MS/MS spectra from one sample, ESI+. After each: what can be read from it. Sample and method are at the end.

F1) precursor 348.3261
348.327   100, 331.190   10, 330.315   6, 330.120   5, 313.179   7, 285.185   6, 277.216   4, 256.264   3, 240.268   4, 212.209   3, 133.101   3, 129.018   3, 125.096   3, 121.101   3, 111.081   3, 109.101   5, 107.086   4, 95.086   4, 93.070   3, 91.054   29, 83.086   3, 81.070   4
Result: Ion formula C23H42NO+; adduct and structure open. Estimated probability 0.92. Retention time: 9.7 min.
Assigned peaks: 81.070 C6H9+; 83.086 C6H11+; 91.054 C7H7+; 93.070 C7H9+; 95.086 C7H11+; 107.086 C8H11+; 109.101 C8H13+; 111.081 C7H11O+; 121.101 C9H13+; 125.096 C8H13O+; 133.101 C10H13+; 240.268 C16H34N+; 256.264 C16H34NO+ (loss of C7H8); 330.315 C23H40N+ (loss of H2O); 348.327 C23H42NO+ precursor

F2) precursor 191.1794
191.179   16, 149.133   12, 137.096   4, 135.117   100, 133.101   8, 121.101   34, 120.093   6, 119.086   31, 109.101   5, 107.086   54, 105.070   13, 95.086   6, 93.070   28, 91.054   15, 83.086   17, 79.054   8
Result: Ion formula C14H23+; adduct and structure open. Estimated probability 1.00. Retention time: 9.8 min.
Assigned peaks: 79.054 C6H7+; 83.086 C6H11+; 91.054 C7H7+; 93.070 C7H9+ (loss of C7H14); 95.086 C7H11+ (loss of C7H12); 105.070 C8H9+ (loss of C6H14); 107.086 C8H11+ (loss of C6H12); 109.101 C8H13+ (loss of C6H10); 119.086 C9H11+ (loss of C5H12); 121.101 C9H13+ (loss of C5H10); 133.101 C10H13+ (loss of C4H10); 135.117 C10H15+ (loss of C4H8); 149.133 C11H17+ (loss of C3H6); 191.179 C14H23+ precursor

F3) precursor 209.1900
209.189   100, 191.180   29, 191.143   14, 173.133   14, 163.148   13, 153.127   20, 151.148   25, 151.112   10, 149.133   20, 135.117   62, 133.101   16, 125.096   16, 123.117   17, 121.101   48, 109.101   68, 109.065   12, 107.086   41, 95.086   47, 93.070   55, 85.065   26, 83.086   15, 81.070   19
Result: Ion formula C14H25O+; adduct and structure open. Estimated probability 1.00. Retention time: 9.8 min.
Assigned peaks: 81.070 C6H9+; 83.086 C6H11+; 85.065 C5H9O+; 93.070 C7H9+; 95.086 C7H11+; 107.086 C8H11+; 109.065 C7H9O+; 109.101 C8H13+; 121.101 C9H13+ (loss of C5H12O); 123.117 C9H15+ (loss of C5H10O); 125.096 C8H13O+ (loss of C6H12); 135.117 C10H15+ (loss of C4H10O); 149.133 C11H17+ (loss of C3H8O); 151.112 C10H15O+ (loss of C4H10); 151.148 C11H19+ (loss of C3H6O); 153.127 C10H17O+ (loss of C4H8); 163.148 C12H19+ (loss of C2H6O); 191.180 C14H23+ (loss of H2O); 209.189 C14H25O+ precursor

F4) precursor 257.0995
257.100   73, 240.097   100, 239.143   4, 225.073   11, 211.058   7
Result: Likely formula C16H16OS ([M+H]+, ion C16H17OS+). Estimated probability 0.90. Retention time: 9.8 min.
Assigned peaks: 211.058 C14H11S+ (loss of C2H6O); 225.073 C15H13S+ (loss of CH4O); 240.097 C16H16S+•; 257.100 C16H17OS+ precursor
Chance of each structure for C16H16OS [M+H]+: 0.04 3-ethyl-8-methyl-6H-benzo[c]thiochromene 5-oxide, CCc1ccc2c(c1)S(=O)Cc1cc(C)ccc1-2; 0.03 2,9,9-trimethylthioxanthene 10-oxide, Cc1ccc2c(c1)C(C)(C)c1ccccc1S2=O; 0.03 CCc1ccc2c(c1)S(=O)c1cc(CC)ccc1-2 (in silico); 0.90 not listed

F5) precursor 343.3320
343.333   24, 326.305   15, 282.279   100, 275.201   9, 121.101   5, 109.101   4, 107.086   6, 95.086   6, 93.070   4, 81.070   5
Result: Likely formula C20H42N2O2 ([M+H]+, ion C20H43N2O2+). Estimated probability 0.98. Retention time: 9.8 min.
Assigned peaks: 81.070 C6H9+; 93.070 C7H9+; 95.086 C7H11+; 107.086 C8H11+; 109.101 C8H13+; 121.101 C9H13+; 282.279 C18H36NO+ (loss of C2H7NO); 326.305 C20H40NO2+ (loss of NH3); 343.333 C20H43N2O2+ precursor

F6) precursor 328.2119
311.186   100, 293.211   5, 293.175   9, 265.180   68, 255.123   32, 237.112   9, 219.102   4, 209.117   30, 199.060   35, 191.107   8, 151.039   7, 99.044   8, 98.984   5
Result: Likely formula C17H26O5 ([M+NH4]+, ion C17H30NO5+). Estimated probability 0.94. Retention time: 9.8 min.
Assigned peaks: 99.044 C5H7O2+; 151.039 C8H7O3+; 199.060 C9H11O5+; 209.117 C12H17O3+; 255.123 C13H19O5+ (loss of C4H11N); 265.180 C16H25O3+ (loss of CH5NO2); 293.175 C17H25O4+ (loss of H2O + NH3); 311.186 C17H27O5+ (loss of NH3)

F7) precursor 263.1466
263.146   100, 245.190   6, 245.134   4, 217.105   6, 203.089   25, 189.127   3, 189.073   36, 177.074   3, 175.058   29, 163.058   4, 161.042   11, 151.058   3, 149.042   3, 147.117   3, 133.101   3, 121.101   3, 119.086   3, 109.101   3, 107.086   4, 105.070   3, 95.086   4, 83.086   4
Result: Likely formula C16H22OS ([M+H]+, ion C16H23OS+). Estimated probability 0.80. Retention time: 9.8 min.
Assigned peaks: 83.086 C6H11+; 95.086 C7H11+; 105.070 C8H9+; 107.086 C8H11+; 109.101 C8H13+; 119.086 C9H11+; 121.101 C9H13+; 133.101 C10H13+; 147.117 C11H15+; 149.042 C9H9S+; 151.058 C9H11S+; 161.042 C10H9S+; 163.058 C10H11S+; 175.058 C11H11S+ (loss of C5H12O); 177.074 C11H13S+ (loss of C5H10O); 189.073 C12H13S+ (loss of C4H10O); 189.127 C13H17O+ (loss of C3H6S); 203.089 C13H15S+ (loss of C3H8O); 217.105 C14H17S+ (loss of C2H6O); 263.146 C16H23OS+ precursor
Chance of each structure for C16H22OS [M+H]+: 0.11 CC1(C)CCCC2(C)c3ccccc3S(=O)CC12 (in silico); 0.89 not listed

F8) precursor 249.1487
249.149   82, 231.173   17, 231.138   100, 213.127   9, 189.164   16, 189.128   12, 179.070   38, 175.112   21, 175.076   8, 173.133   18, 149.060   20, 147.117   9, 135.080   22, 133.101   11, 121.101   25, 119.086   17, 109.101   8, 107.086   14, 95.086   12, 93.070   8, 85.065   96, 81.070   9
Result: Likely formula C15H20O3 ([M+H]+, ion C15H21O3+). Estimated probability 0.88. Retention time: 9.8 min.
Assigned peaks: 81.070 C6H9+; 85.065 C5H9O+; 93.070 C7H9+; 95.086 C7H11+; 107.086 C8H11+; 109.101 C8H13+; 119.086 C9H11+; 121.101 C9H13+; 133.101 C10H13+; 135.080 C9H11O+; 147.117 C11H15+; 149.060 C9H9O2+; 173.133 C13H17+ (loss of C2H4O3); 175.076 C11H11O2+ (loss of C4H10O); 175.112 C12H15O+ (loss of C3H6O2); 179.070 C10H11O3+ (loss of C5H10); 189.128 C13H17O+ (loss of C2H4O2); 213.127 C15H17O+ (loss of 2 H2O); 231.138 C15H19O2+ (loss of H2O); 249.149 C15H21O3+ precursor

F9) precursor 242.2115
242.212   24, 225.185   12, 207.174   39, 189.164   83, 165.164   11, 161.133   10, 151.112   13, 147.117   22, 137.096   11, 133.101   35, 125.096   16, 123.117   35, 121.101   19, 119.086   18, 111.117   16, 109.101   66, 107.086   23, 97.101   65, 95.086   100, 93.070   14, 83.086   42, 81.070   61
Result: Ion formula C14H28NO2+; adduct and structure open. Estimated probability 1.00. Retention time: 9.9 min.
Assigned peaks: 81.070 C6H9+; 83.086 C6H11+; 93.070 C7H9+; 95.086 C7H11+; 97.101 C7H13+; 107.086 C8H11+; 109.101 C8H13+; 111.117 C8H15+; 119.086 C9H11+; 121.101 C9H13+; 123.117 C9H15+; 125.096 C8H13O+; 133.101 C10H13+; 147.117 C11H15+ (loss of C3H13NO2); 161.133 C12H17+ (loss of C2H11NO2); 165.164 C12H21+ (loss of C2H7NO2); 189.164 C14H21+ (loss of 2 H2O + NH3); 207.174 C14H23O+ (loss of H2O + NH3); 225.185 C14H25O2+ (loss of NH3); 242.212 C14H28NO2+ precursor

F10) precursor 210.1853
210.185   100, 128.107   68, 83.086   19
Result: Likely formula C13H23NO ([M+H]+, ion C13H24NO+). Estimated probability 0.91. Retention time: 9.9 min.
Assigned peaks: 83.086 C6H11+; 128.107 C7H14NO+ (loss of C6H10); 210.185 C13H24NO+ precursor

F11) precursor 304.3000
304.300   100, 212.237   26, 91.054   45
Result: Ion formula C21H38N+; adduct and structure open. Likely class: Benzene and substituted derivatives. Estimated probability 1.00. Retention time: 9.9 min.
Assigned peaks: 91.054 C7H7+; 212.237 C14H30N+ (loss of C7H8); 304.300 C21H38N+ precursor

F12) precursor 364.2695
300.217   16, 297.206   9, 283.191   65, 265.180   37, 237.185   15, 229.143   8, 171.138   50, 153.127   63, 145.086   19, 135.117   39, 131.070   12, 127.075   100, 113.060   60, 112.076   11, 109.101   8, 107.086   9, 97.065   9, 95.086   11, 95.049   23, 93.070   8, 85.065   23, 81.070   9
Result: Likely formula C18H34O6 ([M+NH4]+, ion C18H38NO6+). Estimated probability 0.98. Retention time: 9.9 min.
Assigned peaks: 81.070 C6H9+; 85.065 C5H9O+; 93.070 C7H9+; 95.049 C6H7O+; 95.086 C7H11+; 97.065 C6H9O+; 107.086 C8H11+; 109.101 C8H13+; 113.060 C6H9O2+; 127.075 C7H11O2+; 131.070 C6H11O3+; 135.117 C10H15+; 145.086 C7H13O3+; 153.127 C10H17O+; 171.138 C10H19O2+; 237.185 C15H25O2+; 265.180 C16H25O3+ (loss of C2H13NO3); 283.191 C16H27O4+ (loss of C2H11NO2); 297.206 C17H29O4+ (loss of CH9NO2); 300.217 C16H30NO4+ (loss of C2H8O2)

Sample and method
Source given for the study: environmental samples
Acquired on: Q Exactive
Study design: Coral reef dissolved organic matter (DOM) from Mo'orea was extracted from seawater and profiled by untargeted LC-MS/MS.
Method: Q Exactive LC-MS/MS, PPL extract
Setting: coral reef, Mo'orea
Material: seawater DOM (PPL extract)
Title: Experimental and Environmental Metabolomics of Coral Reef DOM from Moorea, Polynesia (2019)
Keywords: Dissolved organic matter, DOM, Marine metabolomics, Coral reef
